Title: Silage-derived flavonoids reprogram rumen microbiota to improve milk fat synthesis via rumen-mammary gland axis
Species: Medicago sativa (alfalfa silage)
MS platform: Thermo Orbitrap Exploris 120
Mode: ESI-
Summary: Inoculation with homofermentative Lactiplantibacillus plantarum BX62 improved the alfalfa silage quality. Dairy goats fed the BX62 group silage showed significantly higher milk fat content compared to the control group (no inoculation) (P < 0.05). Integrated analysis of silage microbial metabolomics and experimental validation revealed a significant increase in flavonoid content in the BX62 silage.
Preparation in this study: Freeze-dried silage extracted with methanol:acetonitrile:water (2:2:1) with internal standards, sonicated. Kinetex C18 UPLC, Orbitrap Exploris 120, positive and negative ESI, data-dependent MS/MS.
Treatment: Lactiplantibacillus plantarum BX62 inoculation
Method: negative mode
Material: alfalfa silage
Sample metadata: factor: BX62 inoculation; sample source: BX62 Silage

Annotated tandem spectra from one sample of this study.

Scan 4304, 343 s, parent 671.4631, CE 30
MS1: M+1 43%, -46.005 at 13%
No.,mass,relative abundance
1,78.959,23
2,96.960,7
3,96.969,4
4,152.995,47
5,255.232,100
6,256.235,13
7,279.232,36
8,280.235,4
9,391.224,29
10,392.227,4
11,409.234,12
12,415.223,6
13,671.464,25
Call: PA 16:0_18:2, C37H69O8P, [M-H]-; phosphatidic acid by its class-specific fragments. Chain lengths come from the fragments; sn-positions and double-bond positions are open.
Peaks:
- 671.464 C37H68O8P- precursor
- 415.223 C21H36O6P-
- 409.234 C19H38O7P-
- 391.224 C19H36O6P-
- 279.232 C18H31O2-
- 255.232 C16H31O2-
- 152.995 C3H6O5P-
- 96.969 H2O4P-
- 78.959 O3P-

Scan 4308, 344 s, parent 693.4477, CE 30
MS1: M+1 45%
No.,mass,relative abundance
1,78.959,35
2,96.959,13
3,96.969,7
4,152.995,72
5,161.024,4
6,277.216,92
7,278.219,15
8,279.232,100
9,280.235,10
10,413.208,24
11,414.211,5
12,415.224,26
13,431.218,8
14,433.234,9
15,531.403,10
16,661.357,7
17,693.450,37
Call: [M-H]- of PA 18:2_18:3, C39H67O8P (rule-based lipid annotation).
Peaks:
- 693.450 C39H66O8P- precursor
- 531.403 C33H55O5- (C6H11O3P lost)
- 433.234 C21H38O7P-
- 431.218 C21H36O7P-
- 415.224 C21H36O6P-
- 413.208 C21H34O6P-
- 279.232 C18H31O2-
- 277.216 C18H29O2-
- 161.024 C9H5O3-
- 152.995 C3H6O5P-
- 96.969 H2O4P-
- 78.959 O3P-

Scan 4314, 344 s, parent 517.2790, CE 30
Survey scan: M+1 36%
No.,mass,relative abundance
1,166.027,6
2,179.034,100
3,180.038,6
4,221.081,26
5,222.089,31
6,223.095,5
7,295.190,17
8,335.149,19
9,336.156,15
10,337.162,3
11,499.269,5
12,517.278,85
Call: Ion C29H41O8-, likely [M-H]- of C29H42O8; structure open. (p = 0.93).
Peaks:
- 517.278 C29H41O8- precursor
- 499.269 C29H39O7- (H2O lost)
- 336.156 C18H24O6-•
- 335.149 C18H23O6- (C11H18O2 lost)
- 295.190 C17H27O4-
- 222.089 C12H14O4-•
- 221.081 C12H13O4-
- 179.034 C9H7O4-

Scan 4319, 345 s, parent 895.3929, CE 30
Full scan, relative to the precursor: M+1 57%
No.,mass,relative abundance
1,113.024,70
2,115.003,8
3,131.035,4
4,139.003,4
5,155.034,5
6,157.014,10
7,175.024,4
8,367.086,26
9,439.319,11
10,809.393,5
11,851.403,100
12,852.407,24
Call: Ion C44H63O19-, likely [M-H]- of C44H64O19; structure open. (p = 0.94).
Peaks:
- 851.403 C43H63O17- (CO2 lost)
- 809.393 C41H61O16- (C3H2O3 lost)
- 439.319 C29H43O3-
- 367.086 C13H19O12-
- 157.014 C6H5O5-
- 155.034 C7H7O4-
- 115.003 C4H3O4-
- 113.024 C5H5O3-

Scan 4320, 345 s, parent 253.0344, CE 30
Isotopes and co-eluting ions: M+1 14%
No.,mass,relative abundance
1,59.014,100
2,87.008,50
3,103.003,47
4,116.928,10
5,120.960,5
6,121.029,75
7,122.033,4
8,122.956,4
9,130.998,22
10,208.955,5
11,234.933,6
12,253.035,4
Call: Composition C11H9O7-; not identified further. (p = 1.00).
Peaks:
- 253.035 C11H9O7- precursor
- 130.998 C4H3O5- (C7H6O2 lost)
- 121.029 C7H5O2- (C4H4O5 lost)
- 103.003 C3H3O4- (C8H6O3 lost)
- 87.008 C3H3O3- (C8H6O4 lost)
- 59.014 C2H3O2- (C9H6O5 lost)

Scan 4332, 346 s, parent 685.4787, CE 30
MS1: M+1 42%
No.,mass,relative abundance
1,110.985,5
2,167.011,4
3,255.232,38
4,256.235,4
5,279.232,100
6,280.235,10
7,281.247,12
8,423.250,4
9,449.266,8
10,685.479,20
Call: Ion C38H70O8P-, likely [M-H]- of C38H71O8P; structure open. (p = 1.00).
Structure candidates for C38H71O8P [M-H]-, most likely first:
- 0.13 CCCCCC=CCC=CCCCCCCCC(=O)OCC(COP(=O)(O)OC)OC(=O)CCCCCCCCCCCCCCC (in silico)
- 0.11 CCCCCCC=CCCCCCCCC(=O)OCC(COP(=O)(O)OC)OC(=O)CCCCCCCC=CCCCCCCCC
- 0.04 CCCCCCCC=CCCCCCCCC(=O)OCC(COP(=O)(O)OC)OC(=O)CCCCCCCC=CCCCCCCC
- 0.72 not listed
Peaks:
- 685.479 C38H70O8P- precursor
- 449.266 C22H42O7P-
- 423.250 C20H40O7P-
- 281.247 C18H33O2-
- 279.232 C18H31O2-
- 255.232 C16H31O2-
- 167.011 C4H8O5P-
- 110.985 CH4O4P-

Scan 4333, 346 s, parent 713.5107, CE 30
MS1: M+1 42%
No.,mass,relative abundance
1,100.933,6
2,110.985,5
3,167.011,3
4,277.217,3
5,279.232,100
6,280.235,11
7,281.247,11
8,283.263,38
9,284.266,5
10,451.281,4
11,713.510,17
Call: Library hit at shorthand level: *OCC(COP(=O)(O)OC)O* with * = 2 chains, 36:2 in total | C40H75O8P | [M-H]-. Sum composition; the individual chains are not resolved.
Peaks:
- 713.510 C40H74O8P- precursor
- 283.263 C18H35O2-
- 281.247 C18H33O2-
- 279.232 C18H31O2-
- 167.011 C4H8O5P-
- 110.985 CH4O4P-

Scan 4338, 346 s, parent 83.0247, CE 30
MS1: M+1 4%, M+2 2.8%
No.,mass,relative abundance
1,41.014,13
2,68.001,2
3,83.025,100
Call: Ion C3H3N2O-, likely [M-H]- of C3H4N2O; structure open. (p = 0.98).
Structure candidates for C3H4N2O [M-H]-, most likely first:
- 0.43 N-cyanoacetamide, CC(=O)NC#N
- 0.57 not listed
Peaks:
- 83.025 C3H3N2O- precursor
- 68.001 C2N2O-•

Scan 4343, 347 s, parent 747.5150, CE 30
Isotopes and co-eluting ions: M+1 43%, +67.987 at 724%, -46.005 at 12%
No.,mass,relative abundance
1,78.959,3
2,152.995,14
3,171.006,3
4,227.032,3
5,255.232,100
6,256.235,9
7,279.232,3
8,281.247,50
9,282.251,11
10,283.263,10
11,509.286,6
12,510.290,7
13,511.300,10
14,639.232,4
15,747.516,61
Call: PG 16:0_18:1, C40H77O10P, [M-H]-; phosphatidylglycerol (or its isomer BMP) by its class-specific fragments.
Peaks:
- 747.516 C40H76O10P- precursor
- 509.286 C24H46O9P-
- 283.263 C18H35O2-
- 281.247 C18H33O2-
- 255.232 C16H31O2-
- 152.995 C3H6O5P-

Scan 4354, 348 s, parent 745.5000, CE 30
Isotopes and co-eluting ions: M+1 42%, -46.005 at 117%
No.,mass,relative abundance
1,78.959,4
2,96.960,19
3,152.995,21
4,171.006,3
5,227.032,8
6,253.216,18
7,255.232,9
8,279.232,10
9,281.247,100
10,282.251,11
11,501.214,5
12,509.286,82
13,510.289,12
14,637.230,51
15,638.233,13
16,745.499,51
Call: Lipid: PG 34:2 (C40H75O10P, [M-H]-).
Peaks:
- 745.499 C40H74O10P- precursor
- 509.286 C24H46O9P-
- 281.247 C18H33O2-
- 279.232 C18H31O2-
- 255.232 C16H31O2-
- 253.216 C16H29O2-
- 227.032 C6H12O7P-
- 152.995 C3H6O5P-

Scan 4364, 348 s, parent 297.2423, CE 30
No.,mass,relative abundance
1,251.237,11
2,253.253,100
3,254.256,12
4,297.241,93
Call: Composition C18H33O3-; not identified further. (p = 0.99).
Peaks:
- 297.241 C18H33O3- precursor
- 253.253 C17H33O- (CO2 lost)
- 251.237 C17H31O- (CH2O2 lost)

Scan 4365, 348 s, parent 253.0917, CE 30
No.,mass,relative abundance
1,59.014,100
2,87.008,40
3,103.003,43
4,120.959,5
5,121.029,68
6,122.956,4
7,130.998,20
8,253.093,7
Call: Composition C9H17O8-; not identified further. (p = 0.99).
Structure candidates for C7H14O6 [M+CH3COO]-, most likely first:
- 0.10 Quebrachitol, COC1C(O)C(O)C(O)C(O)C1O
- 0.04 Methyl beta-galactoside, COC1OC(CO)C(O)C(O)C1O
- 0.86 not listed
Peaks:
- 253.093 C9H17O8- precursor
- 130.998 C4H3O5- (C5H14O3 lost)
- 121.029 C7H5O2- (C2H12O6 lost)
- 103.003 C3H3O4- (C6H14O4 lost)
- 87.008 C3H3O3- (C6H14O5 lost)
- 59.014 C2H3O2- (C7H14O6 lost)

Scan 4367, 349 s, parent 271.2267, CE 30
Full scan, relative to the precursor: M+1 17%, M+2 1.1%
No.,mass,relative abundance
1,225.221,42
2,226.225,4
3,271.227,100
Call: Composition C16H31O3-; not identified further. Likely class: Fatty Acyls. (p = 1.00).
Peaks:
- 271.227 C16H31O3- precursor
- 225.221 C15H29O- (CH2O2 lost)

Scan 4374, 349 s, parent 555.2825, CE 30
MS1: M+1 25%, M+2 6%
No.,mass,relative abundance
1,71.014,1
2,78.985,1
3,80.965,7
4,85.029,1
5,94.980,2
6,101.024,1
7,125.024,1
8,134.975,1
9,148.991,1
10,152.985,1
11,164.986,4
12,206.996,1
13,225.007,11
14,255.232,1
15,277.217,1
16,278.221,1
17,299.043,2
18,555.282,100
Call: Ion C25H47O11S-, likely [M-H]- of C25H48O11S; structure open. Likely class: Glycerolipids. (p = 0.98).
Peaks:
- 555.282 C25H47O11S- precursor
- 299.043 C9H15O9S-
- 277.217 C18H29O2-
- 255.232 C16H31O2-
- 225.007 C6H9O7S-
- 206.996 C6H7O6S-
- 164.986 C4H5O5S-
- 152.985 C3H5O5S-
- 148.991 C4H5O4S-
- 134.975 C3H3O4S-
- 125.024 C6H5O3-
- 101.024 C4H5O3-
- 94.980 CH3O3S-
- 85.029 C4H5O2-
- 80.965 HO3S-
- 78.985 CH3O2S-
- 71.014 C3H3O2-

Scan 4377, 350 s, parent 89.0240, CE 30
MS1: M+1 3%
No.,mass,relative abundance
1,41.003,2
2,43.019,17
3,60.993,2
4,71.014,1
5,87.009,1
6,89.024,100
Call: Composition C3H5O3-; not identified further. (p = 1.00).
Peaks:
- 89.024 C3H5O3- precursor
- 71.014 C3H3O2- (H2O lost)
- 60.993 CHO3- (C2H4 lost)
- 43.019 C2H3O- (CH2O2 lost)
- 41.003 C2HO- (CH4O2 lost)

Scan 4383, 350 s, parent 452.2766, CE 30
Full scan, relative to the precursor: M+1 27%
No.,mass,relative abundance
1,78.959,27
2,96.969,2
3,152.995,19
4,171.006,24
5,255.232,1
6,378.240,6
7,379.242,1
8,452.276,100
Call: Composition C21H43NO7P-; not identified further. (p = 1.00).
Peaks:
- 452.276 C21H43NO7P- precursor
- 378.240 C18H37NO5P- (C3H6O2 lost)
- 171.006 C3H8O6P-
- 152.995 C3H6O5P-
- 96.969 H2O4P-
- 78.959 O3P-

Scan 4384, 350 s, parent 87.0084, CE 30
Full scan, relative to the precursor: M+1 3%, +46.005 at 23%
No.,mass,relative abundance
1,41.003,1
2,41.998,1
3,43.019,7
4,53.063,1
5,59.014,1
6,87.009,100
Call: Composition C3H3O3-; not identified further. (p = 1.00).
Peaks:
- 87.009 C3H3O3- precursor
- 59.014 C2H3O2- (CO lost)
- 43.019 C2H3O- (CO2 lost)
- 41.003 C2HO- (CH2O2 lost)

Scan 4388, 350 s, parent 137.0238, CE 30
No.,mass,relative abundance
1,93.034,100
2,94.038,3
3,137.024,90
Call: Ion C7H5O3-, likely [M-H]- of C7H6O3; structure open. (p = 0.99).
Structure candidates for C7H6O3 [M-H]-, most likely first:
- 0.24 4-Hydroxybenzoic acid, O=C(O)c1ccc(O)cc1
- 0.15 Salicylic acid, O=C(O)c1ccccc1O
- 0.03 3-oxocyclohexa-1,4-diene-1-carboxylic acid, O=C1C=CCC(C(=O)O)=C1
- 0.58 not listed
Peaks:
- 137.024 C7H5O3- precursor
- 93.034 C6H5O- (CO2 lost)

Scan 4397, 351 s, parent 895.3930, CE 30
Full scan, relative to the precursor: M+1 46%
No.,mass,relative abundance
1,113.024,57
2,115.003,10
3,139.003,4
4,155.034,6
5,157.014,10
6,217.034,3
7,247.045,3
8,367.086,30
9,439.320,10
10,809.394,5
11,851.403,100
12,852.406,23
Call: Ion C44H63O19-, likely [M-H]- of C44H64O19; structure open. (p = 0.94).
Peaks:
- 851.403 C43H63O17- (CO2 lost)
- 809.394 C41H61O16- (C3H2O3 lost)
- 439.320 C29H43O3-
- 367.086 C13H19O12-
- 157.014 C6H5O5-
- 155.034 C7H7O4-
- 115.003 C4H3O4-
- 113.024 C5H5O3-

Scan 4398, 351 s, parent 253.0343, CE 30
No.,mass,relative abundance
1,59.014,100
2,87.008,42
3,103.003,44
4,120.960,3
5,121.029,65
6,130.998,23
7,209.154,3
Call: Composition C11H9O7-; not identified further. (p = 1.00).
Peaks:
- 130.998 C4H3O5- (C7H6O2 lost)
- 121.029 C7H5O2- (C4H4O5 lost)
- 103.003 C3H3O4- (C8H6O3 lost)
- 87.008 C3H3O3- (C8H6O4 lost)
- 59.014 C2H3O2- (C9H6O5 lost)

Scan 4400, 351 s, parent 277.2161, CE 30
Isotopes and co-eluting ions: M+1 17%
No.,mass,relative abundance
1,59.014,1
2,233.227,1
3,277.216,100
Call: Composition C18H29O2-; not identified further. Possibly formed in the source. (p = 1.00).
Peaks:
- 277.216 C18H29O2- precursor
- 233.227 C17H29- (CO2 lost)
- 59.014 C2H3O2-

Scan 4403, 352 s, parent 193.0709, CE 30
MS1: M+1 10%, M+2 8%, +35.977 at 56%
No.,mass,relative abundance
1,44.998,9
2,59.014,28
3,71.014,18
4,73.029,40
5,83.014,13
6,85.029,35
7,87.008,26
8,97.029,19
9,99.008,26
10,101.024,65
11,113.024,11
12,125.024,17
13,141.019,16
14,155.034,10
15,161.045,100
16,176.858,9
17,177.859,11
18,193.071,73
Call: [M-H]- of C7H14O6. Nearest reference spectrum Quebrachitol, C1(O)C(O)C(O)C(O)C(OC)C1O; the fit is partial, so an isomer is as likely. No standard was run, so an isomer is possible.
Peaks:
- 193.071 C7H13O6- precursor
- 161.045 C6H9O5- (CH4O lost)
- 141.019 C6H5O4- (CH8O2 lost)
- 125.024 C6H5O3- (CH8O3 lost)
- 113.024 C5H5O3- (C2H8O3 lost)
- 101.024 C4H5O3- (C3H8O3 lost)
- 99.008 C4H3O3- (C3H10O3 lost)
- 97.029 C5H5O2- (C2H8O4 lost)
- 87.008 C3H3O3- (C4H10O3 lost)
- 85.029 C4H5O2- (C3H8O4 lost)
- 83.014 C4H3O2- (C3H10O4 lost)
- 73.029 C3H5O2- (C4H8O4 lost)
- 71.014 C3H3O2- (C4H10O4 lost)
- 59.014 C2H3O2- (C5H10O4 lost)

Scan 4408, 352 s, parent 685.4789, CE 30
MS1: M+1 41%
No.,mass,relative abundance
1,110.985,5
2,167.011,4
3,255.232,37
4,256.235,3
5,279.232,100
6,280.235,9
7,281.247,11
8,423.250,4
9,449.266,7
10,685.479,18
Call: Ion C38H70O8P-, likely [M-H]- of C38H71O8P; structure open. Likely class: Glycerophospholipids. (p = 1.00).
Structure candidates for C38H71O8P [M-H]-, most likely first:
- 0.13 CCCCCC=CCC=CCCCCCCCC(=O)OCC(COP(=O)(O)OC)OC(=O)CCCCCCCCCCCCCCC (in silico)
- 0.11 CCCCCCC=CCCCCCCCC(=O)OCC(COP(=O)(O)OC)OC(=O)CCCCCCCC=CCCCCCCCC
- 0.04 CCCCCCCC=CCCCCCCCC(=O)OCC(COP(=O)(O)OC)OC(=O)CCCCCCCC=CCCCCCCC
- 0.72 not listed
Peaks:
- 685.479 C38H70O8P- precursor
- 449.266 C22H42O7P-
- 423.250 C20H40O7P-
- 281.247 C18H33O2-
- 279.232 C18H31O2-
- 255.232 C16H31O2-
- 167.011 C4H8O5P-
- 110.985 CH4O4P-

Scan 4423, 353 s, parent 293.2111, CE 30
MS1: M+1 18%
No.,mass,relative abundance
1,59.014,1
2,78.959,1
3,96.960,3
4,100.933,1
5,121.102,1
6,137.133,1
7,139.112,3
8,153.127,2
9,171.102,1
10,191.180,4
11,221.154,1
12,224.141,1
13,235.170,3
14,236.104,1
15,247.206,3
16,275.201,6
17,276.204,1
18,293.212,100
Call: Composition C18H29O3-; not identified further. (p = 1.00).
Peaks:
- 293.212 C18H29O3- precursor
- 275.201 C18H27O2- (H2O lost)
- 247.206 C17H27O- (CH2O2 lost)
- 235.170 C15H23O2- (C3H6O lost)
- 224.141 C13H20O3-•
- 221.154 C14H21O2- (C4H8O lost)
- 191.180 C14H23- (C4H6O3 lost)
- 171.102 C9H15O3- (C9H14 lost)
- 153.127 C10H17O- (C8H12O2 lost)
- 139.112 C9H15O- (C9H14O2 lost)
- 137.133 C10H17- (C8H12O3 lost)
- 121.102 C9H13- (C9H16O3 lost)
- 59.014 C2H3O2-

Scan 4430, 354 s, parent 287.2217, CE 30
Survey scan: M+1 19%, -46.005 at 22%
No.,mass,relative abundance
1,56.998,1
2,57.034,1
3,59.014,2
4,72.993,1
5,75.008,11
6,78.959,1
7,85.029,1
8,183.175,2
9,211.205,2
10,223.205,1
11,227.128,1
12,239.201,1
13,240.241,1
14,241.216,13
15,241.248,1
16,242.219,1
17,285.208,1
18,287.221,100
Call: Composition C16H31O4-; not identified further. (p = 1.00).
Peaks:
- 287.221 C16H31O4- precursor
- 241.216 C15H29O2- (CH2O2 lost)
- 239.201 C15H27O2- (CH4O2 lost)
- 223.205 C15H27O- (CH2O2 + H2O lost)
- 211.205 C14H27O- (C2H4O3 lost)
- 183.175 C12H23O- (C4H8O3 lost)
- 85.029 C4H5O2-
- 75.008 C2H3O3-
- 72.993 C2HO3-
- 59.014 C2H3O2-
- 57.034 C3H5O-
- 56.998 C2HO2-

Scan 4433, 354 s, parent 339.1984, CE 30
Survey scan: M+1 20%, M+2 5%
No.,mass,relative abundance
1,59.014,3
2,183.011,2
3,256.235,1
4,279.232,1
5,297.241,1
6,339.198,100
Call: Ion C19H31O3S-, likely [M-H]- of C19H32O3S; structure open. Likely class: Benzene and substituted derivatives. (p = 0.80).
Peaks:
- 339.198 C19H31O3S- precursor
- 279.232 C18H31O2- (COS lost)
- 183.011 C8H7O3S- (C11H24 lost)
- 59.014 C2H3O2-

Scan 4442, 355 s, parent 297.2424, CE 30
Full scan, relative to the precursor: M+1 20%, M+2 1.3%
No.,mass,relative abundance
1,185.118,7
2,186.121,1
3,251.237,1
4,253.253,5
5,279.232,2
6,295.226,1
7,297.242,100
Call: Composition C18H33O3-; not identified further. (p = 1.00).
Peaks:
- 297.242 C18H33O3- precursor
- 279.232 C18H31O2- (H2O lost)
- 253.253 C17H33O- (CO2 lost)
- 251.237 C17H31O- (CH2O2 lost)
- 185.118 C10H17O3- (C8H16 lost)

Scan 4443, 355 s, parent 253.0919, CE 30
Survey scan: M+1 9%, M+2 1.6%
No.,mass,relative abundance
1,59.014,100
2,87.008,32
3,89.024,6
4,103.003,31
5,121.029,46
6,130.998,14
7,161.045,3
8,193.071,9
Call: Composition C9H17O8-; not identified further. (p = 0.99).
Structure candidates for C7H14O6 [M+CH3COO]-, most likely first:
- 0.10 Quebrachitol, COC1C(O)C(O)C(O)C(O)C1O
- 0.04 Methyl beta-galactoside, COC1OC(CO)C(O)C(O)C1O
- 0.86 not listed
Peaks:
- 193.071 C7H13O6- (C2H4O2 lost)
- 130.998 C4H3O5- (C5H14O3 lost)
- 121.029 C7H5O2- (C2H12O6 lost)
- 103.003 C3H3O4- (C6H14O4 lost)
- 89.024 C3H5O3- (C6H12O5 lost)
- 87.008 C3H3O3- (C6H14O5 lost)
- 59.014 C2H3O2- (C7H14O6 lost)

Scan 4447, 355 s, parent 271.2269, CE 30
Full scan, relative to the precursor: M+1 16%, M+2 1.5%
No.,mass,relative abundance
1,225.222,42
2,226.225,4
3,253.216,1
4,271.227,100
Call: Composition C16H31O3-; not identified further. (p = 1.00).
Peaks:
- 271.227 C16H31O3- precursor
- 225.222 C15H29O- (CH2O2 lost)
